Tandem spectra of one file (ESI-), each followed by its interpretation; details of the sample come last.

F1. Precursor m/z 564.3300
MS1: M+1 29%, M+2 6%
506.316 55
505.312 6
504.310 3
281.240 100
280.237 90
279.233 87 C18H31O2-
244.084 2
243.084 1
242.080 3
226.074 5 C10H12NO5-
225.074 7
224.070 14 C7H15NO5P-
168.044 2
152.997 2
91.979 1
91.973 2
78.959 2
[M+HCOO]- of LPC 18:2, C26H50NO7P (rule-based lipid annotation). Double-bond position and branching are not determined. Elutes at 160 s. Collision energy 27.5.

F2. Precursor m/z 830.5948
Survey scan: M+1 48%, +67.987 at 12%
770.570 5 C43H81NO8P- loss of C2H4O2
508.341 3
283.264 30 C18H35O2-
281.248 7 C18H33O2-
279.233 100 C18H31O2-
168.044 2
91.979 2
91.973 4
phosphatidylcholine; PC 18:0_18:2; C44H84NO8P; [M+HCOO]-. Double-bond positions are not determined. Elutes at 724 s. Collision energy 27.5.

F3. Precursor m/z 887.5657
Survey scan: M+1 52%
887.571 95 C47H84O13P- (precursor)
595.651 18
581.312 22 C27H50O11P-
419.255 28
305.248 98 C20H33O2-
283.264 100 C18H35O2-
254.858 15
241.012 57 C6H10O8P-
223.002 21 C6H8O7P-
152.997 22 C3H6O5P-
91.978 50
[M-H]- of PI 18:0_20:3, C47H85O13P (rule-based lipid annotation). Elutes at 678 s. Collision energy 27.5.

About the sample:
Instrument: Thermo Q Exactive Orbitrap
Run type: pooled QC
Sample: chromatography: Reversed phase; Thermo Acclaim C30 (150 x 2.1mm,3um); material: Blood (plasma)
Title: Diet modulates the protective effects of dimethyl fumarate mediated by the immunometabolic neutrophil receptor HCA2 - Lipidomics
